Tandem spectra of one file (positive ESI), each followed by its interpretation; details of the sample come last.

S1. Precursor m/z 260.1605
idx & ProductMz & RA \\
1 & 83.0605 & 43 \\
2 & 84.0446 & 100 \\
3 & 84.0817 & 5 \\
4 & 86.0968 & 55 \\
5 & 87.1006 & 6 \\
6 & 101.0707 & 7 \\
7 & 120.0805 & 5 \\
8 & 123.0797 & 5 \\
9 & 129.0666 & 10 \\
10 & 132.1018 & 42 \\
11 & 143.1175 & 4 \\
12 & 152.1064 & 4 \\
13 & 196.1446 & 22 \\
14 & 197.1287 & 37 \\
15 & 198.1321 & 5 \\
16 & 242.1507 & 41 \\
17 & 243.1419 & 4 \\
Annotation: Ion C11H22N3O4+, likely [M+H]+ of C11H21N3O4; structure open. Class: Carboxylic acids and derivatives. Elutes at 0.7 min.
Structure candidates for C11H21N3O4 [M+H]+, most likely first: Gln-Ile, CCC(C)C(NC(=O)C(N)CCC(N)=O)C(=O)O (10%) | Gln-Leu, CC(C)CC(NC(=O)C(N)CCC(N)=O)C(=O)O (6%) | other (84%)
Assigned peaks: 83.0605: C4H7N2+ | 84.0446: C4H6NO+ | 84.0817: C5H10N+ | 86.0968: C5H12N+ | 101.0707: C4H9N2O+ | 120.0805: C8H10N+ | 123.0797: C8H11O+ | 129.0666: C5H9N2O2+ | 132.1018: C6H14NO2+ | 143.1175: C7H15N2O+ | 152.1064: C9H14NO+ | 196.1446: C10H18N3O+ | 197.1287: C10H17N2O2+ | 242.1507: C11H20N3O3+

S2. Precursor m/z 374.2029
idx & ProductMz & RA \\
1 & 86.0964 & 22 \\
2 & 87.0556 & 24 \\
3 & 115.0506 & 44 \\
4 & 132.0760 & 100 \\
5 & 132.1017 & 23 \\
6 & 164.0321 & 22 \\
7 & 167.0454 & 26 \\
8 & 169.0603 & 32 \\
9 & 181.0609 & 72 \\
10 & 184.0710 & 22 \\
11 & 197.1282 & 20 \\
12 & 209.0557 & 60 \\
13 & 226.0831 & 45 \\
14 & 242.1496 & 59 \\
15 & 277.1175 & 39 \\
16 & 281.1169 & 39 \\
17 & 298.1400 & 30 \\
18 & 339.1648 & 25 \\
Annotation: Ion C15H28N5O6+, likely [M+H]+ of C15H27N5O6; structure open. Class: Polypeptides. Elutes at 0.9 min.
Structure candidates for C15H27N5O6 [M+H]+, most likely first: Asn-Gln-Leu, CC(C)CC(NC(=O)C(CCC(N)=O)NC(=O)C(N)CC(N)=O)C(=O)O (30%) | Asn-Gln-Ile, CCC(C)C(NC(=O)C(CCC(N)=O)NC(=O)C(N)CC(N)=O)C(=O)O (10%) | other (60%)
Assigned peaks: 86.0964: C5H12N+ | 87.0556: C3H7N2O+ | 115.0506: C4H7N2O2+ | 132.0760: C4H10N3O2+ | 132.1017: C6H14NO2+ | 167.0454: C7H7N2O3+ | 169.0603: C7H9N2O3+ | 181.0609: C8H9N2O3+ | 184.0710: C7H10N3O3+ | 197.1282: C10H17N2O2+ | 242.1496: C11H20N3O3+ | 277.1175: C14H17N2O4+ | 339.1648: C15H23N4O5+

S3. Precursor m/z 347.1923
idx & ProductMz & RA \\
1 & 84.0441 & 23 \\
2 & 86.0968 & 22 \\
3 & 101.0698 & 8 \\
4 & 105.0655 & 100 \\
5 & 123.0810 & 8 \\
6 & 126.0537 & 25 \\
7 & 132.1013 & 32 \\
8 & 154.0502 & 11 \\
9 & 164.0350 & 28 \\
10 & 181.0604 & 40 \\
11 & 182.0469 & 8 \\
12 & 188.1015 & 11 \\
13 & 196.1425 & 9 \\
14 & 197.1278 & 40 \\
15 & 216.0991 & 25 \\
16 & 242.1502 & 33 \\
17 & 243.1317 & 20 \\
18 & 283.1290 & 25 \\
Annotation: Ion C14H27N4O6+, likely [M+H]+ of C14H26N4O6; structure open. Elutes at 1.0 min.
Structure candidates for C14H26N4O6 [M+H]+, most likely first: Ser-Gln-Leu, CC(C)CC(NC(=O)C(CCC(N)=O)NC(=O)C(N)CO)C(=O)O (11%) | Ser-Gln-Ile, CCC(C)C(NC(=O)C(CCC(N)=O)NC(=O)C(N)CO)C(=O)O (5%) | other (84%)
Assigned peaks: 84.0441: C4H6NO+ | 86.0968: C5H12N+ | 101.0698: C4H9N2O+ | 105.0655: C3H9N2O2+ | 123.0810: C8H11O+ | 126.0537: C6H8NO2+ | 132.1013: C6H14NO2+ | 154.0502: C7H8NO3+ | 164.0350: C8H6NO3+ | 181.0604: C8H9N2O3+ | 188.1015: C7H14N3O3+ | 196.1425: C10H18N3O+ | 197.1278: C10H17N2O2+ | 242.1502: C11H20N3O3+ | 243.1317: C11H19N2O4+ | 283.1290: C13H19N2O5+

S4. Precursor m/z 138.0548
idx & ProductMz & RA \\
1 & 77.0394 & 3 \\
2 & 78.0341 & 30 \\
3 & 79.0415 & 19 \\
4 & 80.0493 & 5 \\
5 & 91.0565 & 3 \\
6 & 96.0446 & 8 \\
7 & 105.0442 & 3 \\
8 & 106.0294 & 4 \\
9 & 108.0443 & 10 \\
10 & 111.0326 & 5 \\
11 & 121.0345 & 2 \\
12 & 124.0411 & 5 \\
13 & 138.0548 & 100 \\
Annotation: Formula C7H7NO2, ion [M+H]+. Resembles Methyl nicotinate (COC(=O)c1cccnc1) but not peak for peak; possibly an isomer. Elutes at 1.6 min.
Assigned peaks: 78.0341: C5H4N+ | 80.0493: C5H6N+ | 106.0294: C6H4NO+ | 108.0443: C6H6NO+ | 138.0548: C7H8NO2+ (precursor)

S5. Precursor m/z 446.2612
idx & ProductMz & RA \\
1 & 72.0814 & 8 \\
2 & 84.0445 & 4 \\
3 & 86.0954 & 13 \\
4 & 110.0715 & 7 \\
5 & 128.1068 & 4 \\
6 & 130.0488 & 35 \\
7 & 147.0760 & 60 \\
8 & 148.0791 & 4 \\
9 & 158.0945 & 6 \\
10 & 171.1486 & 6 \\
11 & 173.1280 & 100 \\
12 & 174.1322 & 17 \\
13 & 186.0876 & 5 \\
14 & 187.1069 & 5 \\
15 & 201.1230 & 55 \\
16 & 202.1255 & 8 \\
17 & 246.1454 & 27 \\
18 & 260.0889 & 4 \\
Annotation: Ion C19H36N5O7+, likely [M+H]+ of C19H35N5O7; structure open. Elutes at 2.4 min.
Assigned peaks: 72.0814: C4H10N+ | 84.0445: C4H6NO+ | 86.0954: C5H12N+ | 110.0715: C5H8N3+ | 128.1068: C7H14NO+ | 130.0488: C5H8NO3+ | 147.0760: C5H11N2O3+ | 171.1486: C9H19N2O+ | 173.1280: C8H17N2O2+ | 186.0876: C7H12N3O3+ | 187.1069: C8H15N2O3+ | 201.1230: C9H17N2O3+

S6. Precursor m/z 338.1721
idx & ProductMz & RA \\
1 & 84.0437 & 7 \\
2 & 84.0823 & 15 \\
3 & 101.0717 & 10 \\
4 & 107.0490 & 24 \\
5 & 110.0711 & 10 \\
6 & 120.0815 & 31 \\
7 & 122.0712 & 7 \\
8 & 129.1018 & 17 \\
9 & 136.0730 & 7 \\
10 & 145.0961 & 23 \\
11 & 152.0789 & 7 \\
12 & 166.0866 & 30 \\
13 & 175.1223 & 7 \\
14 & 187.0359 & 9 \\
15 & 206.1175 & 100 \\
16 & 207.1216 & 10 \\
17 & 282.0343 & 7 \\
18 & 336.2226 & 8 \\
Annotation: Ion C16H24N3O5+, likely [M+H]+ of C16H23N3O5; structure open. Elutes at 2.4 min.
Assigned peaks: 84.0437: C4H6NO+ | 101.0717: C4H9N2O+ | 107.0490: C7H7O+ | 110.0711: C5H8N3+ | 120.0815: C8H10N+ | 122.0712: C6H8N3+ | 129.1018: C6H13N2O+ | 145.0961: C6H13N2O2+ | 166.0866: C9H12NO2+ | 175.1223: C11H15N2+ | 187.0359: C6H7N2O5+ | 206.1175: C12H16NO2+

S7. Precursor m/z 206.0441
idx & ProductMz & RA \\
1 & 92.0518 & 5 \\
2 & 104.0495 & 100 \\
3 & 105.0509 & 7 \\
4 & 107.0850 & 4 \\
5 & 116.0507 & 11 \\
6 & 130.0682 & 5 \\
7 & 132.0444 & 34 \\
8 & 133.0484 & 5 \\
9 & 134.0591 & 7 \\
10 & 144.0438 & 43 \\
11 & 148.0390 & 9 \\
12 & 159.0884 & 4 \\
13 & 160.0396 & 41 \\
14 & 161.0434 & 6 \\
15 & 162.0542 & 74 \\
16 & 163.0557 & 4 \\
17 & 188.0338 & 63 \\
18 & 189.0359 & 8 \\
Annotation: Ion C10H8NO4+, likely [M+H]+ of C10H7NO4; structure open. Elutes at 2.5 min.
Assigned peaks: 104.0495: C7H6N+ | 132.0444: C8H6NO+ | 134.0591: C8H8NO+ | 144.0438: C9H6NO+ | 148.0390: C8H6NO2+ | 160.0396: C9H6NO2+ | 162.0542: C9H8NO2+ | 188.0338: C10H6NO3+

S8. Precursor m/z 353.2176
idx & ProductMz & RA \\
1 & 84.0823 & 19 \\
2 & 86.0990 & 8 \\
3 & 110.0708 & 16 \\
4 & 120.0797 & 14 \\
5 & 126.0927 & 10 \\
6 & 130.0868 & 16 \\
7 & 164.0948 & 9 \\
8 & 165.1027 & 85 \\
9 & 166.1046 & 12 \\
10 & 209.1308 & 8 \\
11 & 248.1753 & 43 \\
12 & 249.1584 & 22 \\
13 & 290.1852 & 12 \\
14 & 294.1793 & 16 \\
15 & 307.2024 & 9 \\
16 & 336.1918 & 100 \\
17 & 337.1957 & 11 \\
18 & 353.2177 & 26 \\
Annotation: Best ion formula, uncertain: C17H29N4O4+. Elutes at 2.5 min.
Assigned peaks: 110.0708: C5H8N3+ | 120.0797: C8H10N+ | 130.0868: C6H12NO2+ | 165.1027: C9H13N2O+ | 248.1753: C14H22N3O+ | 249.1584: C14H21N2O2+ | 290.1852: C16H24N3O2+ | 294.1793: C15H24N3O3+ | 336.1918: C17H26N3O4+ | 353.2177: C17H29N4O4+ (precursor)

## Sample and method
Source: Mus musculus
MS platform: maXis
Preparation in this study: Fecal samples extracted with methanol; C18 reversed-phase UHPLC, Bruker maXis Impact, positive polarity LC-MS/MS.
Sample: extract: methanol; method: C18 RP-UHPLC, positive mode, maXis Impact; material: feces
Data set: SEED Mouse Fecal
Tags: mouse, fecal, SEED
Accession: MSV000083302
